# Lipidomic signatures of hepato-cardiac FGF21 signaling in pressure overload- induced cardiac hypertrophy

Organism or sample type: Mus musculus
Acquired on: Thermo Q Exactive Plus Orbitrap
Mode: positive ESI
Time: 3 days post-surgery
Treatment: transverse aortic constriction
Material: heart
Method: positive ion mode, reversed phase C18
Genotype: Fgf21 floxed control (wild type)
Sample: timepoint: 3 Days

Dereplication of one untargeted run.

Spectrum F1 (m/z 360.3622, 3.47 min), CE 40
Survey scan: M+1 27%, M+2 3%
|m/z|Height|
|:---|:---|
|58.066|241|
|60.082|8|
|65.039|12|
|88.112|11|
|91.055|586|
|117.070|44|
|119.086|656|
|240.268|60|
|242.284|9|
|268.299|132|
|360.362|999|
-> Ion C25H46N+, likely [M]+ of C25H46N; structure open. Likely class: Benzene and substituted derivatives.
Peak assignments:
  360.362 C25H46N+ (precursor)
  268.299 C18H38N+ (C7H8 lost)
  240.268 C16H34N+
  119.086 C9H11+
  117.070 C9H9+
  91.055 C7H7+
  58.066 C3H8N+
Chance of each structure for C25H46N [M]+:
  0.49 (4-ethylphenyl)methyl-dimethyl-tetradecylazanium, CCCCCCCCCCCCCC[N+](C)(C)Cc1ccc(CC)cc1
  0.13 Cetalkonium, CCCCCCCCCCCCCCCC[N+](C)(C)Cc1ccccc1
  0.38 other

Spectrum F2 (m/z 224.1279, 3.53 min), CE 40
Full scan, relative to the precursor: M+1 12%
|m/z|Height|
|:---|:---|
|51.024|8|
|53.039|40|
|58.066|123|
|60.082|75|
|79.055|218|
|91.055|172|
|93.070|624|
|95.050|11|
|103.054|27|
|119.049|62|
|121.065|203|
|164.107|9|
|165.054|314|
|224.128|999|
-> Ion formula C12H18NO3+; adduct and structure open.
Peak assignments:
  224.128 C12H18NO3+ (precursor)
  165.054 C9H9O3+ (C3H9N lost)
  121.065 C8H9O+
  119.049 C8H7O+
  103.054 C8H7+
  93.070 C7H9+
  91.055 C7H7+
  79.055 C6H7+
  60.082 C3H10N+
  58.066 C3H8N+
  53.039 C4H5+
Chance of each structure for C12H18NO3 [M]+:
  0.10 tyrosine betaine, C[N+](C)(C)C(Cc1ccc(O)cc1)C(=O)O
  0.05 C[N+](C)(C)CC(OC(=O)O)c1ccccc1 (in silico)
  0.85 other

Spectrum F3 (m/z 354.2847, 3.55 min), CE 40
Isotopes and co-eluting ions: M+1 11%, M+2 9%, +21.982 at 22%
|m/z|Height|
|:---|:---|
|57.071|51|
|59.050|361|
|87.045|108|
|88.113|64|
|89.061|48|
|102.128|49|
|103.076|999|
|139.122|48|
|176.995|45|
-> Ion C17H40NO6+, likely [M+NH4]+ of C17H36O6; structure open.
Peak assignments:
  103.076 C5H11O2+
  89.061 C4H9O2+
  87.045 C4H7O2+
  59.050 C3H7O+
  57.071 C4H9+
Chance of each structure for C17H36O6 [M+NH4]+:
  0.28 CCCCOCCOCCOCOCCOCCOCCCC
  0.72 other

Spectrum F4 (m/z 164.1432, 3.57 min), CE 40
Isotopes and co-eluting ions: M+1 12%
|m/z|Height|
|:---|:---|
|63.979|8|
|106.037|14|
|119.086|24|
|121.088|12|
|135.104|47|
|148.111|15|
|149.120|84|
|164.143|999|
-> Ion C11H18N+, likely [M+H]+ of C11H17N; structure open.
Peak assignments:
  164.143 C11H18N+ (precursor)
  149.120 C10H15N+•
  135.104 C9H13N+•
  121.088 C8H11N+•
  119.086 C9H11+ (C2H7N lost)

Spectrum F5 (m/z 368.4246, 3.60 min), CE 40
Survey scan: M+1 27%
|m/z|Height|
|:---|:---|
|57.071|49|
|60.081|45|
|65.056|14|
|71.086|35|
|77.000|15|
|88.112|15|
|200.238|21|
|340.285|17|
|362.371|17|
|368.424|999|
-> Ion formula C25H54N+; adduct and structure open. Likely class: Organonitrogen compounds.
Peak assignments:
  368.424 C25H54N+ (precursor)
  200.238 C13H30N+
  88.112 C5H14N+
  71.086 C5H11+
  60.081 C3H10N+
  57.071 C4H9+

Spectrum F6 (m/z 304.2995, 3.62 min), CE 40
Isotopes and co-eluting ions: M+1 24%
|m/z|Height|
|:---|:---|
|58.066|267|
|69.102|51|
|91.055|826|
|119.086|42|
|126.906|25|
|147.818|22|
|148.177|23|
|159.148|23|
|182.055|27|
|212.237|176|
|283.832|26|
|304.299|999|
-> Benzododecinium, CCCCCCCCCCCC[N+](C)(C)Cc1ccccc1 or a close isomer (C21H38N, [M]+). Likely class: Benzene and substituted derivatives.
Peak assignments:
  304.299 C21H38N+ (precursor)
  212.237 C14H30N+ (C7H8 lost)
  119.086 C9H11+
  91.055 C7H7+
  58.066 C3H8N+
Chance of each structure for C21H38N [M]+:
  0.96 Benzododecinium, CCCCCCCCCCCC[N+](C)(C)Cc1ccccc1
  0.04 other

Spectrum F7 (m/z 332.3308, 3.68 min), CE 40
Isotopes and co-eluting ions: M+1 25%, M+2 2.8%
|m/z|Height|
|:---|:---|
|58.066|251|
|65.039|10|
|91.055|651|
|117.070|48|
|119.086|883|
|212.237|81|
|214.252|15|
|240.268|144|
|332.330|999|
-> Best ion formula, uncertain: C23H42N+.
Peak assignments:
  332.330 C23H42N+ (precursor)
  240.268 C16H34N+ (C7H8 lost)
  212.237 C14H30N+
  119.086 C9H11+
  117.070 C9H9+
  91.055 C7H7+
  58.066 C3H8N+
Chance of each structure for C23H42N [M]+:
  0.27 dodecyl-[(4-ethylphenyl)methyl]-dimethylazanium, CCCCCCCCCCCC[N+](C)(C)Cc1ccc(CC)cc1
  0.08 Benzyl-dimethyl-tetradecylammonium, CCCCCCCCCCCCCC[N+](C)(C)Cc1ccccc1
  0.06 dodecyl-dimethyl-(1-phenylpropan-2-yl)azanium, CCCCCCCCCCCC[N+](C)(C)C(C)Cc1ccccc1
  0.59 other

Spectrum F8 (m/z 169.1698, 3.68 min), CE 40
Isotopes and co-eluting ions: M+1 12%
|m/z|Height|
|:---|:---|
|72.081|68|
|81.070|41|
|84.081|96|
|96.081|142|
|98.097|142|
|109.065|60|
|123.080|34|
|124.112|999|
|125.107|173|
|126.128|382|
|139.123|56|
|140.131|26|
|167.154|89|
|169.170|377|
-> Ion C10H21N2+, likely [M+H]+ of C10H20N2; structure open.
Peak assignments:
  169.170 C10H21N2+ (precursor)
  139.123 C8H15N2+ (C2H6 lost)
  126.128 C8H16N+ (C2H5N lost)
  125.107 C7H13N2+ (C3H8 lost)
  124.112 C8H14N+ (C2H7N lost)
  98.097 C6H12N+ (C4H9N lost)
  96.081 C6H10N+ (C4H11N lost)
  84.081 C5H10N+ (C5H11N lost)
  81.070 C6H9+ (C4H12N2 lost)
  72.081 C4H10N+ (C6H11N lost)

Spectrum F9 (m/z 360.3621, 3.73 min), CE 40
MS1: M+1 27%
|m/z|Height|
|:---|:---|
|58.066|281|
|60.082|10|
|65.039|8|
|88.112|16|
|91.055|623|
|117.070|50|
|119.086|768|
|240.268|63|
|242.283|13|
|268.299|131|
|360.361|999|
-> Ion C25H46N+, likely [M]+ of C25H46N; structure open.
Peak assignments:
  360.361 C25H46N+ (precursor)
  268.299 C18H38N+ (C7H8 lost)
  240.268 C16H34N+
  119.086 C9H11+
  117.070 C9H9+
  91.055 C7H7+
  58.066 C3H8N+
Chance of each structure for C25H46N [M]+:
  0.49 (4-ethylphenyl)methyl-dimethyl-tetradecylazanium, CCCCCCCCCCCCCC[N+](C)(C)Cc1ccc(CC)cc1
  0.13 Cetalkonium, CCCCCCCCCCCCCCCC[N+](C)(C)Cc1ccccc1
  0.38 other

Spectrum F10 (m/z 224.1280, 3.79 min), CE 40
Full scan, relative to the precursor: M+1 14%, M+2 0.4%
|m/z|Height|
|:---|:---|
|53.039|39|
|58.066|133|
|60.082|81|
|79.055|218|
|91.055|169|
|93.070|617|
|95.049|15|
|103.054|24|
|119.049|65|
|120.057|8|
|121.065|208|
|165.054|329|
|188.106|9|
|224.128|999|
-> Ion formula C12H18NO3+; adduct and structure open.
Peak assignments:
  224.128 C12H18NO3+ (precursor)
  165.054 C9H9O3+ (C3H9N lost)
  121.065 C8H9O+
  119.049 C8H7O+
  93.070 C7H9+
  91.055 C7H7+
  79.055 C6H7+
  60.082 C3H10N+
  58.066 C3H8N+
  53.039 C4H5+
Chance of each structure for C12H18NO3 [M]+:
  0.10 tyrosine betaine, C[N+](C)(C)C(Cc1ccc(O)cc1)C(=O)O
  0.05 C[N+](C)(C)CC(OC(=O)O)c1ccccc1 (in silico)
  0.85 other

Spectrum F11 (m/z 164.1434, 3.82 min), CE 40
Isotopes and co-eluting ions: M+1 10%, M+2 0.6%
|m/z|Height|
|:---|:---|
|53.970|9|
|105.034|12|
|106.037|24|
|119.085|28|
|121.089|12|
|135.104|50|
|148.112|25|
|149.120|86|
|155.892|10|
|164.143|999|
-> Ion C11H18N+, likely [M+H]+ of C11H17N; structure open.
Peak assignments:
  164.143 C11H18N+ (precursor)
  149.120 C10H15N+•
  148.112 C10H14N+ (CH4 lost)
  135.104 C9H13N+•
  121.089 C8H11N+•
  119.085 C9H11+ (C2H7N lost)

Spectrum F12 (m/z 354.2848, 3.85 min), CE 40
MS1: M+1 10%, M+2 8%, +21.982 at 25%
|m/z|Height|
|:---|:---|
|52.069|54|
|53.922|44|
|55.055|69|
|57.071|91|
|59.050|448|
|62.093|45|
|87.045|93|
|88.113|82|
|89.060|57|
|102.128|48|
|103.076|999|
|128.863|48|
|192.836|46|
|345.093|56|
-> Ion C17H40NO6+, likely [M+NH4]+ of C17H36O6; structure open. Likely class: Organooxygen compounds.
Peak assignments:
  103.076 C5H11O2+
  89.060 C4H9O2+
  87.045 C4H7O2+
  59.050 C3H7O+
  57.071 C4H9+
  55.055 C4H7+
Chance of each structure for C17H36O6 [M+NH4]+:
  0.28 CCCCOCCOCCOCOCCOCCOCCCC
  0.72 other

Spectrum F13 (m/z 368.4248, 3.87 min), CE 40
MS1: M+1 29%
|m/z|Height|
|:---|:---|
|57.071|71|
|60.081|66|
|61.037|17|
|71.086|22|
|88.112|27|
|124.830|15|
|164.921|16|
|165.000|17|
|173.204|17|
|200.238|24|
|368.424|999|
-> Ion formula C25H54N+; adduct and structure open. Likely class: Organonitrogen compounds.
Peak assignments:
  368.424 C25H54N+ (precursor)
  200.238 C13H30N+
  88.112 C5H14N+
  71.086 C5H11+
  60.081 C3H10N+
  57.071 C4H9+

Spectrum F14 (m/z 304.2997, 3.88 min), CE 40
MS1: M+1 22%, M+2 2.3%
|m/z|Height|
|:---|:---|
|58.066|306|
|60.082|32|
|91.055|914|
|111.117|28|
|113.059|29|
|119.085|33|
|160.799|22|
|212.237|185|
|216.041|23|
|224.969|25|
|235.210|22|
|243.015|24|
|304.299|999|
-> Benzododecinium, CCCCCCCCCCCC[N+](C)(C)Cc1ccccc1 or a close isomer (C21H38N, [M]+). Likely class: Benzene and substituted derivatives.
Peak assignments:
  304.299 C21H38N+ (precursor)
  212.237 C14H30N+ (C7H8 lost)
  91.055 C7H7+
  58.066 C3H8N+
Chance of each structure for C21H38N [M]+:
  0.96 Benzododecinium, CCCCCCCCCCCC[N+](C)(C)Cc1ccccc1
  0.04 other

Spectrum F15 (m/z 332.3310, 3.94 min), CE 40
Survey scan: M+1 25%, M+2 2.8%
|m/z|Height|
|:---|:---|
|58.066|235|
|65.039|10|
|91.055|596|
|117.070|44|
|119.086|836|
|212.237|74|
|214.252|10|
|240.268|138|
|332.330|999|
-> Best ion formula, uncertain: C23H42N+.
Peak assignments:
  332.330 C23H42N+ (precursor)
  240.268 C16H34N+ (C7H8 lost)
  212.237 C14H30N+
  119.086 C9H11+
  117.070 C9H9+
  91.055 C7H7+
  58.066 C3H8N+
Chance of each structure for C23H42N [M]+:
  0.27 dodecyl-[(4-ethylphenyl)methyl]-dimethylazanium, CCCCCCCCCCCC[N+](C)(C)Cc1ccc(CC)cc1
  0.08 Benzyl-dimethyl-tetradecylammonium, CCCCCCCCCCCCCC[N+](C)(C)Cc1ccccc1
  0.06 dodecyl-dimethyl-(1-phenylpropan-2-yl)azanium, CCCCCCCCCCCC[N+](C)(C)C(C)Cc1ccccc1
  0.59 other

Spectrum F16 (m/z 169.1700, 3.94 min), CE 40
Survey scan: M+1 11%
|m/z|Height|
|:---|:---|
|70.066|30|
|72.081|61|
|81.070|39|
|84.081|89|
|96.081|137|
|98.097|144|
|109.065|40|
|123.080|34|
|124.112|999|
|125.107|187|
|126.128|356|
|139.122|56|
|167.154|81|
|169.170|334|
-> Ion C10H21N2+, likely [M+H]+ of C10H20N2; structure open.
Peak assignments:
  169.170 C10H21N2+ (precursor)
  139.122 C8H15N2+ (C2H6 lost)
  126.128 C8H16N+ (C2H5N lost)
  125.107 C7H13N2+ (C3H8 lost)
  124.112 C8H14N+ (C2H7N lost)
  98.097 C6H12N+ (C4H9N lost)
  96.081 C6H10N+ (C4H11N lost)
  84.081 C5H10N+ (C5H11N lost)
  72.081 C4H10N+ (C6H11N lost)

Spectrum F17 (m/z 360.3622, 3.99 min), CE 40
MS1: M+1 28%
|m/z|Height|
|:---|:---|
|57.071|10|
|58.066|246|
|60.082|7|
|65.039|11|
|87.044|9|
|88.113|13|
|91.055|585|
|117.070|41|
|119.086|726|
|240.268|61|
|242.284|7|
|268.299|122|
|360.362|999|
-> Ion formula C25H46N+; adduct and structure open. Likely class: Benzene and substituted derivatives.
Peak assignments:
  360.362 C25H46N+ (precursor)
  268.299 C18H38N+ (C7H8 lost)
  240.268 C16H34N+
  119.086 C9H11+
  117.070 C9H9+
  91.055 C7H7+
  58.066 C3H8N+

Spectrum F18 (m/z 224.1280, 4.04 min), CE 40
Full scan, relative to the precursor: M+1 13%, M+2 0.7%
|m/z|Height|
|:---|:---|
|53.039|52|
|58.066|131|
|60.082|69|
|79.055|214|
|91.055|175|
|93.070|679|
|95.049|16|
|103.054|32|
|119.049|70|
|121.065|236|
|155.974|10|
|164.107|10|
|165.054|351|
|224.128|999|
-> Ion formula C12H18NO3+; adduct and structure open.
Peak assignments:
  224.128 C12H18NO3+ (precursor)
  165.054 C9H9O3+ (C3H9N lost)
  121.065 C8H9O+
  119.049 C8H7O+
  103.054 C8H7+
  93.070 C7H9+
  91.055 C7H7+
  79.055 C6H7+
  60.082 C3H10N+
  58.066 C3H8N+
  53.039 C4H5+
Chance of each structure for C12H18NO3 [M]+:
  0.10 tyrosine betaine, C[N+](C)(C)C(Cc1ccc(O)cc1)C(=O)O
  0.05 C[N+](C)(C)CC(OC(=O)O)c1ccccc1 (in silico)
  0.85 other

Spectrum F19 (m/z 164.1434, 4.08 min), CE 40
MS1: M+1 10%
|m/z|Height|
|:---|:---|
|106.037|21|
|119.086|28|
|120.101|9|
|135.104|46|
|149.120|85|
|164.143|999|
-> Ion C11H18N+, likely [M+H]+ of C11H17N; structure open.
Peak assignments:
  164.143 C11H18N+ (precursor)
  149.120 C10H15N+•
  135.104 C9H13N+•
  119.086 C9H11+ (C2H7N lost)

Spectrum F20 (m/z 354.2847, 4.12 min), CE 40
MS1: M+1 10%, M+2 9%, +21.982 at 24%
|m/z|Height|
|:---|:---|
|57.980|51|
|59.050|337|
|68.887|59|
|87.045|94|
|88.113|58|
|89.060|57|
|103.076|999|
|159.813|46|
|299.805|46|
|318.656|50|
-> Ion C17H40NO6+, likely [M+NH4]+ of C17H36O6; structure open. Likely class: Organooxygen compounds.
Peak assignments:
  103.076 C5H11O2+
  89.060 C4H9O2+
  87.045 C4H7O2+
  59.050 C3H7O+
Chance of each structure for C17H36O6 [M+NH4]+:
  0.28 CCCCOCCOCCOCOCCOCCOCCCC
  0.72 other

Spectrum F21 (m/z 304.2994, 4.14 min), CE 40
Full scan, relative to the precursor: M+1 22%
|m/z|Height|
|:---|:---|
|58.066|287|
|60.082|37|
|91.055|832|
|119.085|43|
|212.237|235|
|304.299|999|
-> Benzododecinium, CCCCCCCCCCCC[N+](C)(C)Cc1ccccc1 or a close isomer (C21H38N, [M]+). Likely class: Benzene and substituted derivatives.
Peak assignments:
  304.299 C21H38N+ (precursor)
  212.237 C14H30N+ (C7H8 lost)
  119.085 C9H11+
  91.055 C7H7+
  60.082 C3H10N+
  58.066 C3H8N+
Chance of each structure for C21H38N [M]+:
  0.97 Benzododecinium, CCCCCCCCCCCC[N+](C)(C)Cc1ccccc1
  0.03 other

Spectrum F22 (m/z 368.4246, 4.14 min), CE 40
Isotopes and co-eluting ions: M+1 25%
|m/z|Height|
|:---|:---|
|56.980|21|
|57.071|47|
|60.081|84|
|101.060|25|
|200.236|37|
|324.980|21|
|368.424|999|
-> Ion formula C25H54N+; adduct and structure open. Likely class: Organonitrogen compounds.
Peak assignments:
  368.424 C25H54N+ (precursor)
  60.081 C3H10N+
  57.071 C4H9+
Chance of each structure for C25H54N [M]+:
  0.07 docosyl(trimethyl)azanium, CCCCCCCCCCCCCCCCCCCCCC[N+](C)(C)C
  0.03 dodecyl-dimethyl-undecylazanium, CCCCCCCCCCCC[N+](C)(C)CCCCCCCCCCC
  0.90 other

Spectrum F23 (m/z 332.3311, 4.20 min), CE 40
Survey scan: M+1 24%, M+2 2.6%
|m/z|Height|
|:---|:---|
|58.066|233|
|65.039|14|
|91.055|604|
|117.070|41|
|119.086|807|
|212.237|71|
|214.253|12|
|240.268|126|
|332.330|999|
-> Best ion formula, uncertain: C23H42N+.
Peak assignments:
  332.330 C23H42N+ (precursor)
  240.268 C16H34N+ (C7H8 lost)
  212.237 C14H30N+
  119.086 C9H11+
  117.070 C9H9+
  91.055 C7H7+
  58.066 C3H8N+
Chance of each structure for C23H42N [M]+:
  0.27 dodecyl-[(4-ethylphenyl)methyl]-dimethylazanium, CCCCCCCCCCCC[N+](C)(C)Cc1ccc(CC)cc1
  0.08 Benzyl-dimethyl-tetradecylammonium, CCCCCCCCCCCCCC[N+](C)(C)Cc1ccccc1
  0.06 dodecyl-dimethyl-(1-phenylpropan-2-yl)azanium, CCCCCCCCCCCC[N+](C)(C)C(C)Cc1ccccc1
  0.59 other

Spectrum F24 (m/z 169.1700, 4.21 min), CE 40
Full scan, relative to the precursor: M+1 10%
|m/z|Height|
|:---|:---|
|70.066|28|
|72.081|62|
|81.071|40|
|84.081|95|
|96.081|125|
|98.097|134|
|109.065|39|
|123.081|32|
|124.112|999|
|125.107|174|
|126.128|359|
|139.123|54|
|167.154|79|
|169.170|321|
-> Ion C10H21N2+, likely [M+H]+ of C10H20N2; structure open.
Peak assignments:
  169.170 C10H21N2+ (precursor)
  139.123 C8H15N2+ (C2H6 lost)
  126.128 C8H16N+ (C2H5N lost)
  125.107 C7H13N2+ (C3H8 lost)
  124.112 C8H14N+ (C2H7N lost)
  98.097 C6H12N+ (C4H9N lost)
  96.081 C6H10N+ (C4H11N lost)
  84.081 C5H10N+ (C5H11N lost)
  81.071 C6H9+ (C4H12N2 lost)
  72.081 C4H10N+ (C6H11N lost)

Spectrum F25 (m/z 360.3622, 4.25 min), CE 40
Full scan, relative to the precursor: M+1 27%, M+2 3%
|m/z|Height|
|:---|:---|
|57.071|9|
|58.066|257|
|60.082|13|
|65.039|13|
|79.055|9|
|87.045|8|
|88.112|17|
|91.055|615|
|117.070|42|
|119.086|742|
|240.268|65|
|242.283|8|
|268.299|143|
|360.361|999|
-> Ion formula C25H46N+; adduct and structure open. Likely class: Benzene and substituted derivatives.
Peak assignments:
  360.361 C25H46N+ (precursor)
  268.299 C18H38N+ (C7H8 lost)
  240.268 C16H34N+
  119.086 C9H11+
  117.070 C9H9+
  91.055 C7H7+
  58.066 C3H8N+

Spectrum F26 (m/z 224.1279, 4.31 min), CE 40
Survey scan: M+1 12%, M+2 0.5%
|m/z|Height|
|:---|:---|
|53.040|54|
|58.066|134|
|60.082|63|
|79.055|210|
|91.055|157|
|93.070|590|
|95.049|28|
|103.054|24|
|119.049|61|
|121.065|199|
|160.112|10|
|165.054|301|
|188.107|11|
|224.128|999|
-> Ion formula C12H18NO3+; adduct and structure open.
Peak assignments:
  224.128 C12H18NO3+ (precursor)
  165.054 C9H9O3+ (C3H9N lost)
  121.065 C8H9O+
  119.049 C8H7O+
  103.054 C8H7+
  95.049 C6H7O+
  93.070 C7H9+
  91.055 C7H7+
  79.055 C6H7+
  60.082 C3H10N+
  58.066 C3H8N+
  53.040 C4H5+
Chance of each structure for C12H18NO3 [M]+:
  0.10 tyrosine betaine, C[N+](C)(C)C(Cc1ccc(O)cc1)C(=O)O
  0.05 C[N+](C)(C)CC(OC(=O)O)c1ccccc1 (in silico)
  0.85 other

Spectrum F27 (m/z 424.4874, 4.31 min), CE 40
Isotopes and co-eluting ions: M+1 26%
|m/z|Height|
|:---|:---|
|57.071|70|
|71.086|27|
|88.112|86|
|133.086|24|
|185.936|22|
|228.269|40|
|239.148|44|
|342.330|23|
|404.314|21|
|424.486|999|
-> Ion formula C29H62N+; adduct and structure open.
Peak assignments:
  424.486 C29H62N+ (precursor)
  228.269 C15H34N+
  88.112 C5H14N+
  71.086 C5H11+
  57.071 C4H9+
Chance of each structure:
  0.10 N-methyl-N-tetradecyltetradecan-1-amine, CCCCCCCCCCCCCCN(C)CCCCCCCCCCCCCC as [M+H]+
  0.06 butyl-didodecyl-methylazanium, CCCCCCCCCCCC[N+](C)(CCCC)CCCCCCCCCCCC as [M]+
  0.04 CCCCCCCCCCCCCC[N+](C)(CCCC)CCCCCCCCCC as [M]+ (in silico)
  0.04 dimethyl-tetradecyl-tridecylazanium, CCCCCCCCCCCCCC[N+](C)(C)CCCCCCCCCCCCC as [M]+
  0.76 other

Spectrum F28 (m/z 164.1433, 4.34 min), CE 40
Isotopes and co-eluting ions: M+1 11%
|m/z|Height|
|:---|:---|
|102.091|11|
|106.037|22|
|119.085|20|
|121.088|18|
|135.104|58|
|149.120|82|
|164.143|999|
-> Ion C11H18N+, likely [M+H]+ of C11H17N; structure open.
Peak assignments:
  164.143 C11H18N+ (precursor)
  149.120 C10H15N+•
  135.104 C9H13N+•
  121.088 C8H11N+•
  119.085 C9H11+ (C2H7N lost)

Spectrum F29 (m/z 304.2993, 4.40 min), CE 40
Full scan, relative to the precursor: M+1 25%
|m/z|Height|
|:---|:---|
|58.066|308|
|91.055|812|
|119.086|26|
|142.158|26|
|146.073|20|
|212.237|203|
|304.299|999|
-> Benzododecinium, CCCCCCCCCCCC[N+](C)(C)Cc1ccccc1 or a close isomer (C21H38N, [M]+). Likely class: Benzene and substituted derivatives.
Peak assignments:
  304.299 C21H38N+ (precursor)
  212.237 C14H30N+ (C7H8 lost)
  91.055 C7H7+
  58.066 C3H8N+
Chance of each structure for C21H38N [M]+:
  0.97 Benzododecinium, CCCCCCCCCCCC[N+](C)(C)Cc1ccccc1
  0.03 other

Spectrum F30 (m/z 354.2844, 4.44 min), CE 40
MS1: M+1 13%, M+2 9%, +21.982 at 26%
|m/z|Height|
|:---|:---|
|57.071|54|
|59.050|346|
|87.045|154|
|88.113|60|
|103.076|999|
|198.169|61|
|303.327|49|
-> Ion C17H40NO6+, likely [M+NH4]+ of C17H36O6; structure open. Likely class: Organooxygen compounds.
Peak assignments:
  103.076 C5H11O2+
  87.045 C4H7O2+
  59.050 C3H7O+
  57.071 C4H9+
Chance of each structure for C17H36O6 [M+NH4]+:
  0.28 CCCCOCCOCCOCOCCOCCOCCCC
  0.72 other

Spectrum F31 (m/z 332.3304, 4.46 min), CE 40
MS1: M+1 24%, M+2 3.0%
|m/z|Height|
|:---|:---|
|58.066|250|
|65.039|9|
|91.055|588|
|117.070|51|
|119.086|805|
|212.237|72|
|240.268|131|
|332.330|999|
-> Best ion formula, uncertain: C23H42N+.
Peak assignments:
  332.330 C23H42N+ (precursor)
  240.268 C16H34N+ (C7H8 lost)
  212.237 C14H30N+
  119.086 C9H11+
  117.070 C9H9+
  91.055 C7H7+
  58.066 C3H8N+
Chance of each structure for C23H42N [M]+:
  0.27 dodecyl-[(4-ethylphenyl)methyl]-dimethylazanium, CCCCCCCCCCCC[N+](C)(C)Cc1ccc(CC)cc1
  0.08 Benzyl-dimethyl-tetradecylammonium, CCCCCCCCCCCCCC[N+](C)(C)Cc1ccccc1
  0.06 dodecyl-dimethyl-(1-phenylpropan-2-yl)azanium, CCCCCCCCCCCC[N+](C)(C)C(C)Cc1ccccc1
  0.59 other

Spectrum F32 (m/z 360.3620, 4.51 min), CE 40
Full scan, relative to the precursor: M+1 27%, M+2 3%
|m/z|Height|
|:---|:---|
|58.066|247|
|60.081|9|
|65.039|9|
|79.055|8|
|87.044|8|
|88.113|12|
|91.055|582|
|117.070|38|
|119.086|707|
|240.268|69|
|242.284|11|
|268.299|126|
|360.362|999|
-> Ion C25H46N+, likely [M]+ of C25H46N; structure open. Likely class: Benzene and substituted derivatives.
Peak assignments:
  360.362 C25H46N+ (precursor)
  268.299 C18H38N+ (C7H8 lost)
  240.268 C16H34N+
  119.086 C9H11+
  117.070 C9H9+
  91.055 C7H7+
  58.066 C3H8N+
Chance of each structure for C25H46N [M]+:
  0.49 (4-ethylphenyl)methyl-dimethyl-tetradecylazanium, CCCCCCCCCCCCCC[N+](C)(C)Cc1ccc(CC)cc1
  0.13 Cetalkonium, CCCCCCCCCCCCCCCC[N+](C)(C)Cc1ccccc1
  0.38 other

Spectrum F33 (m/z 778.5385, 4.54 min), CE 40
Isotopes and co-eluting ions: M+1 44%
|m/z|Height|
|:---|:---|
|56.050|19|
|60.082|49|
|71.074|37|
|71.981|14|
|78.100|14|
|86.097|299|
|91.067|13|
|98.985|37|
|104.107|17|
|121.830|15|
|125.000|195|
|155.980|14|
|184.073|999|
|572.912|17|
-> PC 36:6, C44H76NO8P, [M+H]+; phosphatidylcholine by its class-specific fragments.
Peak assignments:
  184.073 C5H15NO4P+
  125.000 C2H6O4P+
  86.097 C5H12N+
  60.082 C3H10N+
